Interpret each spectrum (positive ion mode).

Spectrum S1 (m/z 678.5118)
(52.0136) 44 | (53.0539) 41 | (56.0010) 47 | (57.0709) 264 (C4H9+) | (69.0708) 81 (C5H9+) | (71.0865) 92 (C5H11+) | (81.0708) 111 (C6H9+) | (83.0864) 129 (C6H11+)
(85.1018) 224 (C6H13+) | (95.0862) 339 (C7H11+) | (97.1020) 76 (C7H13+) | (109.1018) 227 (C8H13+) | (268.2643) 64 (C17H34NO+) | (537.4896) 1000 (C34H65O4+ (C2H8NO4P lost)) | (611.7944) 71
Interpretation: PE 31:0, C36H72NO8P, [M+H]+; phosphatidylethanolamine by its class-specific fragments. Elutes at 88.9 min.

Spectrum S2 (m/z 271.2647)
(55.0553) 134 (C4H7+) | (57.0709) 494 (C4H9+) | (58.0737) 25 | (69.0708) 234 (C5H9+) | (71.0864) 342 (C5H11+) | (81.0707) 52 (C6H9+ (C11H26O2 lost)) | (83.0863) 186 (C6H11+ (C11H24O2 lost)) | (85.1022) 142 (C6H13+ (C11H22O2 lost))
(89.0605) 56 | (93.0705) 36 (C7H9+ (C10H26O2 lost)) | (95.0862) 63 (C7H11+ (C10H24O2 lost)) | (97.0654) 49 (C6H9O+ (C11H26O lost)) | (97.1018) 155 (C7H13+ (C10H22O2 lost)) | (103.0759) 375 (C5H11O2+ (C12H24 lost)) | (109.1018) 56 (C8H13+ (C9H22O2 lost)) | (111.0810) 38 (C7H11O+ (C10H24O lost))
(117.0915) 173 (C6H13O2+ (C11H22 lost)) | (121.1019) 46 (C9H13+ (C8H22O2 lost)) | (125.0962) 40 (C8H13O+ (C9H22O lost)) | (127.8915) 32 | (131.1068) 69 (C7H15O2+ (C10H20 lost)) | (271.2632) 1000 (C17H35O2+ (precursor))
Interpretation: C17H35O2+; most likely C17H34O2 as [M+H]+. No structure assigned. Likely class: Fatty Acyls. Elutes at 89.0 min.
Candidates for C17H34O2 [M+H]+, with the chance of each: Methyl hexadecanoate, CCCCCCCCCCCCCCCC(=O)OC 0.38; none of these 0.62

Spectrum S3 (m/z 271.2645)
(55.0552) 69 (C4H7+) | (57.0710) 504 (C4H9+) | (67.0553) 42 (C5H7+) | (69.0707) 208 (C5H9+) | (71.0865) 253 (C5H11+) | (81.0709) 39 (C6H9+ (C11H26O2 lost)) | (83.0863) 203 (C6H11+ (C11H24O2 lost)) | (85.1021) 130 (C6H13+ (C11H22O2 lost))
(89.0603) 45 | (93.0705) 37 (C7H9+ (C10H26O2 lost)) | (95.0861) 46 (C7H11+ (C10H24O2 lost)) | (97.0654) 32 (C6H9O+ (C11H26O lost)) | (97.1017) 168 (C7H13+ (C10H22O2 lost)) | (103.0759) 367 (C5H11O2+ (C12H24 lost)) | (109.1018) 47 (C8H13+ (C9H22O2 lost)) | (111.0817) 45 (C7H11O+ (C10H24O lost))
(117.0915) 265 (C6H13O2+ (C11H22 lost)) | (121.0655) 57 | (121.1015) 54 (C9H13+ (C8H22O2 lost)) | (131.1070) 51 (C7H15O2+ (C10H20 lost)) | (135.1170) 34 (C10H15+ (C7H20O2 lost)) | (271.2633) 1000 (C17H35O2+ (precursor))
Interpretation: C17H35O2+; most likely C17H34O2 as [M+H]+. No structure assigned. Likely class: Fatty Acyls. Elutes at 89.1 min.
Candidates for C17H34O2 [M+H]+, with the chance of each: Methyl hexadecanoate, CCCCCCCCCCCCCCCC(=O)OC 0.38; none of these 0.62

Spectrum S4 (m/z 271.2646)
(54.0562) 29 | (55.0552) 62 (C4H7+) | (57.0709) 559 (C4H9+) | (59.0501) 38 (C3H7O+) | (69.0709) 232 (C5H9+) | (71.0500) 52 (C4H7O+) | (71.0865) 320 (C5H11+) | (81.0708) 42 (C6H9+ (C11H26O2 lost))
(83.0864) 221 (C6H11+ (C11H24O2 lost)) | (85.1020) 176 (C6H13+ (C11H22O2 lost)) | (89.0607) 51 | (95.0861) 39 (C7H11+ (C10H24O2 lost)) | (97.1021) 156 (C7H13+ (C10H22O2 lost)) | (101.0604) 37 (C5H9O2+ (C12H26 lost)) | (103.0758) 388 (C5H11O2+ (C12H24 lost)) | (109.1017) 49 (C8H13+ (C9H22O2 lost))
(111.1180) 42 (C8H15+ (C9H20O2 lost)) | (117.0914) 191 (C6H13O2+ (C11H22 lost)) | (131.1063) 62 | (149.1337) 48 (C11H17+ (C6H18O2 lost)) | (156.1028) 38 | (194.1588) 37 | (271.2635) 1000 (C17H35O2+ (precursor))
Interpretation: C17H35O2+; most likely C17H34O2 as [M+H]+. No structure assigned. Likely class: Fatty Acyls. Elutes at 89.1 min.
Candidates for C17H34O2 [M+H]+, with the chance of each: Methyl hexadecanoate, CCCCCCCCCCCCCCCC(=O)OC 0.37; none of these 0.63

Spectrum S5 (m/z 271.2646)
(54.0626) 35 | (55.0554) 87 (C4H7+) | (57.0710) 550 (C4H9+) | (59.0502) 43 (C3H7O+) | (69.0711) 255 (C5H9+) | (71.0863) 256 (C5H11+) | (81.0707) 67 (C6H9+ (C11H26O2 lost)) | (83.0869) 177 (C6H11+ (C11H24O2 lost))
(85.1023) 197 (C6H13+ (C11H22O2 lost)) | (89.0607) 65 | (95.0866) 57 (C7H11+ (C10H24O2 lost)) | (97.0657) 52 (C6H9O+ (C11H26O lost)) | (97.1021) 72 (C7H13+ (C10H22O2 lost)) | (103.0760) 387 (C5H11O2+ (C12H24 lost)) | (111.0812) 41 (C7H11O+ (C10H24O lost)) | (117.0920) 213 (C6H13O2+ (C11H22 lost))
(125.0968) 46 (C8H13O+ (C9H22O lost)) | (139.1133) 57 (C9H15O+ (C8H20O lost)) | (162.1380) 35 | (271.2636) 1000 (C17H35O2+ (precursor))
Interpretation: C17H35O2+; most likely C17H34O2 as [M+H]+. No structure assigned. Likely class: Fatty Acyls. Elutes at 89.1 min.
Candidates for C17H34O2 [M+H]+, with the chance of each: Methyl hexadecanoate, CCCCCCCCCCCCCCCC(=O)OC 0.37; none of these 0.63

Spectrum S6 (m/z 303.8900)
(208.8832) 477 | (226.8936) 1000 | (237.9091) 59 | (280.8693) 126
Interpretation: Unknown. Elutes at 89.2 min.

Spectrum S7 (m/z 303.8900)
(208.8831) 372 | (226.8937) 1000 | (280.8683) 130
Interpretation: Unknown. Elutes at 89.4 min.

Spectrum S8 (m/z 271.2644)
(55.0553) 120 (C4H7+) | (57.0709) 523 (C4H9+) | (63.0882) 23 | (67.0552) 27 (C5H7+) | (69.0708) 234 (C5H9+) | (71.0501) 33 (C4H7O+) | (71.0865) 336 (C5H11+) | (73.0656) 29 (C4H9O+ (C13H26O lost))
(81.0709) 35 (C6H9+ (C11H26O2 lost)) | (83.0498) 23 (C5H7O+ (C12H28O lost)) | (83.0863) 193 (C6H11+ (C11H24O2 lost)) | (85.1019) 161 (C6H13+ (C11H22O2 lost)) | (89.0604) 34 | (95.0861) 29 (C7H11+ (C10H24O2 lost)) | (97.0656) 27 (C6H9O+ (C11H26O lost)) | (97.1021) 159 (C7H13+ (C10H22O2 lost))
(103.0760) 364 (C5H11O2+ (C12H24 lost)) | (107.0860) 29 (C8H11+ (C9H24O2 lost)) | (111.0808) 34 (C7H11O+ (C10H24O lost)) | (111.1175) 36 (C8H15+ (C9H20O2 lost)) | (117.0915) 262 (C6H13O2+ (C11H22 lost)) | (121.1016) 43 (C9H13+ (C8H22O2 lost)) | (125.0964) 27 (C8H13O+ (C9H22O lost)) | (131.1067) 95 (C7H15O2+ (C10H20 lost))
(135.1172) 37 (C10H15+ (C7H20O2 lost)) | (153.1281) 28 | (156.1019) 28 | (163.1488) 32 | (247.7940) 24 | (271.2632) 1000 (C17H35O2+ (precursor))
Interpretation: C17H35O2+; most likely C17H34O2 as [M+H]+. No structure assigned. Likely class: Fatty Acyls. Elutes at 89.5 min.
Candidates for C17H34O2 [M+H]+, with the chance of each: Methyl hexadecanoate, CCCCCCCCCCCCCCCC(=O)OC 0.38; none of these 0.62

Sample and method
Sample origin: Streptomyces coelicolor
MS platform: Diones UltiMate 3000
Preparation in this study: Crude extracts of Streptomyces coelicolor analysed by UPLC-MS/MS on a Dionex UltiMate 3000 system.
Title: Streptomyces data August 2019
